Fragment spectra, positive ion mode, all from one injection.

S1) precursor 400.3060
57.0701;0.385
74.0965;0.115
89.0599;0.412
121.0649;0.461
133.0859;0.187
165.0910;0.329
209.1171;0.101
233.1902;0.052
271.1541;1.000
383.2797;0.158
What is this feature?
Ion formula C22H42NO5+; adduct and structure open. Class: Benzene and substituted derivatives. RT = 432 s.
Peak assignments: 57.0701 C4H9+; 121.0649 C8H9O+; 165.0910 C10H13O2+; 209.1171 C12H17O3+ (C10H25NO2 lost); 271.1541 C14H23O5+ (C8H19N lost); 383.2797 C22H39O5+ (NH3 lost)

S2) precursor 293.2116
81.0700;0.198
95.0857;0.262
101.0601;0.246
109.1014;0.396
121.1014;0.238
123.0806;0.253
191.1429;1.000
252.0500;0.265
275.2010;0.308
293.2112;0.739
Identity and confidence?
Ion formula C18H29O3+; adduct and structure open. RT = 431 s.
Peak assignments: 81.0700 C6H9+; 95.0857 C7H11+ (C11H18O3 lost); 101.0601 C5H9O2+ (C13H20O lost); 109.1014 C8H13+ (C10H16O3 lost); 121.1014 C9H13+ (C9H16O3 lost); 123.0806 C8H11O+ (C10H18O2 lost); 191.1429 C13H19O+ (C5H10O2 lost); 275.2010 C18H27O2+ (H2O lost); 293.2112 C18H29O3+ (precursor)

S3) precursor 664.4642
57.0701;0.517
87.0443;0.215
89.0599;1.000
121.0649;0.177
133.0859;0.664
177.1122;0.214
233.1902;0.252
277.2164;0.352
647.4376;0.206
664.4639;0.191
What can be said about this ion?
Ion formula C34H66NO11+; adduct and structure open. RT = 438 s.
Peak assignments: 57.0701 C4H9+; 87.0443 C4H7O2+; 89.0599 C4H9O2+; 121.0649 C8H9O+; 133.0859 C6H13O3+; 177.1122 C8H17O4+; 233.1902 C16H25O+; 277.2164 C18H29O2+; 647.4376 C34H63O11+ (NH3 lost); 664.4639 C34H66NO11+ (precursor)

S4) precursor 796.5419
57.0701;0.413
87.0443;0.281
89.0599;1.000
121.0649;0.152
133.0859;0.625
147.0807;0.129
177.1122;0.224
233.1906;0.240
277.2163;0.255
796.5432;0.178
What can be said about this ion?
Likely formula C40H74O14 ([M+NH4]+, ion C40H78NO14+). RT = 432 s.
Ranked candidates for C40H74O14 [M+NH4]+: Triton X-100.13, CC(C)(C)CC(C)(C)c1ccc(OCCOCCOCCOCCOCCOCCOCCOCCOCCOCCOCCOCCOCCO)cc1 (0.48); CCCCCCCCc1ccc(OCCOCCOCCOCCOCCOCCOCCOCCOCCOCCOCCOCCOCCO)cc1 (0.15); something else (0.37)
Peak assignments: 57.0701 C4H9+; 87.0443 C4H7O2+; 89.0599 C4H9O2+; 121.0649 C8H9O+; 133.0859 C6H13O3+; 147.0807 C10H11O+; 177.1122 C8H17O4+; 233.1906 C16H25O+; 277.2163 C18H29O2+; 796.5432 C40H78NO14+ (precursor)

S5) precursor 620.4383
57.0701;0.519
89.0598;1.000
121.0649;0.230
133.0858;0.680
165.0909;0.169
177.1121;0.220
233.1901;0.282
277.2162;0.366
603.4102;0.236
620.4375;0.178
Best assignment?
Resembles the [M+NH4]+ spectrum of Nonoxynol-9 (CCCCCCCCCc1ccc(OCCOCCOCCOCCOCCOCCOCCOCCOCCO)cc1, m/z 634.4525); the precursor differs by -CH2. Likely C32H58O10, observed as [M+NH4]+. Likely change: one CH2 fewer (demethylated form or lower homolog). Treat the relationship as a lead only. RT = 434 s.
Peak assignments: 57.0701 C4H9+; 89.0598 C4H9O2+; 121.0649 C8H9O+; 133.0858 C6H13O3+; 165.0909 C10H13O2+; 177.1121 C8H17O4+; 233.1901 C16H25O+; 277.2162 C18H29O2+; 603.4102 C32H59O10+ (NH3 lost); 620.4375 C32H62NO10+ (precursor)

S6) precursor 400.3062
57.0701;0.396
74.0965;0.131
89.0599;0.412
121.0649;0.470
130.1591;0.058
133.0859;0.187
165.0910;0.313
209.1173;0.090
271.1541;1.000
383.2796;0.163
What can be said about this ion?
Ion formula C22H42NO5+; adduct and structure open. RT = 438 s.
Peak assignments: 57.0701 C4H9+; 121.0649 C8H9O+; 165.0910 C10H13O2+; 209.1173 C12H17O3+ (C10H25NO2 lost); 271.1541 C14H23O5+ (C8H19N lost); 383.2796 C22H39O5+ (NH3 lost)

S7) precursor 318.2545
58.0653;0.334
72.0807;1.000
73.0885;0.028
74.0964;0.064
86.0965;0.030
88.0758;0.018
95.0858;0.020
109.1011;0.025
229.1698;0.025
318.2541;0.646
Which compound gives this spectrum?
Ion formula C19H32N3O+; adduct and structure open. RT = 436 s.
Peak assignments: 58.0653 C3H8N+; 72.0807 C4H10N+; 74.0964 C4H12N+; 318.2541 C19H32N3O+ (precursor)

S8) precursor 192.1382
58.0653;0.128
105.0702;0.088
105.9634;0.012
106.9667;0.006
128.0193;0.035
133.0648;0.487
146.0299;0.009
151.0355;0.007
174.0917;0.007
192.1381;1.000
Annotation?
Ion formula C12H18NO+; adduct and structure open. RT = 433 s.
Ranked candidates for C12H18NO [M]+: (4-acetylphenyl)methyl-trimethylazanium, CC(=O)c1ccc(C[N+](C)(C)C)cc1 (0.30); something else (0.70)
Peak assignments: 58.0653 C3H8N+ (C9H10O lost); 105.0702 C8H9+ (C4H9NO lost); 133.0648 C9H9O+ (C3H9N lost); 192.1381 C12H18NO+ (precursor)

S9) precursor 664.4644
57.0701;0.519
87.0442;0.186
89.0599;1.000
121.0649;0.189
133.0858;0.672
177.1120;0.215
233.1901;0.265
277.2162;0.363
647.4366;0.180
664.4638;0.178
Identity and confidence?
Level 3: related to the [M+NH4]+ ion of Nonoxynol-9, CCCCCCCCCc1ccc(OCCOCCOCCOCCOCCOCCOCCOCCOCCO)cc1, with +CH2O (+30.0106 Da). Likely C34H62O11, observed as [M+NH4]+. The formula is firmer than the structure. RT = 432 s.
Peak assignments: 57.0701 C4H9+; 87.0442 C4H7O2+; 89.0599 C4H9O2+; 121.0649 C8H9O+; 133.0858 C6H13O3+; 177.1120 C8H17O4+; 277.2162 C18H29O2+; 647.4366 C34H63O11+ (NH3 lost); 664.4638 C34H66NO11+ (precursor)

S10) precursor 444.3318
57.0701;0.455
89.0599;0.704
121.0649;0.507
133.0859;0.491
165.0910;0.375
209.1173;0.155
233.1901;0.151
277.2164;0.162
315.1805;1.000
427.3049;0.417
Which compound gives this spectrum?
Ion formula C24H46NO6+; adduct and structure open. RT = 438 s.
Peak assignments: 57.0701 C4H9+; 121.0649 C8H9O+; 165.0910 C10H13O2+; 209.1173 C12H17O3+; 233.1901 C16H25O+; 315.1805 C16H27O6+ (C8H19N lost); 427.3049 C24H43O6+ (NH3 lost)

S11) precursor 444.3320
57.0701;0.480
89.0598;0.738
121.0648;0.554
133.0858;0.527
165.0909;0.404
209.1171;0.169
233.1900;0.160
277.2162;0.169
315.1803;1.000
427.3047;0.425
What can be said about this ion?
Ion formula C24H46NO6+; adduct and structure open. Class: Benzene and substituted derivatives. RT = 432 s.
Peak assignments: 57.0701 C4H9+; 121.0648 C8H9O+; 165.0909 C10H13O2+; 209.1171 C12H17O3+; 233.1900 C16H25O+; 315.1803 C16H27O6+ (C8H19N lost); 427.3047 C24H43O6+ (NH3 lost)

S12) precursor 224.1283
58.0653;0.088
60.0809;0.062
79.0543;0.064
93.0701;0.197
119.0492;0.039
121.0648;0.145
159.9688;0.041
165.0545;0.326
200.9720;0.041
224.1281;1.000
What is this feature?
Ion formula C12H18NO3+; adduct and structure open. RT = 436 s.
Peak assignments: 58.0653 C3H8N+ (C9H10O3 lost); 60.0809 C3H10N+ (C9H8O3 lost); 79.0543 C6H7+ (C6H11NO3 lost); 93.0701 C7H9+ (C5H9NO3 lost); 119.0492 C8H7O+ (C4H11NO2 lost); 121.0648 C8H9O+ (C4H9NO2 lost); 165.0545 C9H9O3+ (C3H9N lost); 224.1281 C12H18NO3+ (precursor)

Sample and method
Source given for the study: Cyanobacteria
MS platform: Q Exactive
Preparation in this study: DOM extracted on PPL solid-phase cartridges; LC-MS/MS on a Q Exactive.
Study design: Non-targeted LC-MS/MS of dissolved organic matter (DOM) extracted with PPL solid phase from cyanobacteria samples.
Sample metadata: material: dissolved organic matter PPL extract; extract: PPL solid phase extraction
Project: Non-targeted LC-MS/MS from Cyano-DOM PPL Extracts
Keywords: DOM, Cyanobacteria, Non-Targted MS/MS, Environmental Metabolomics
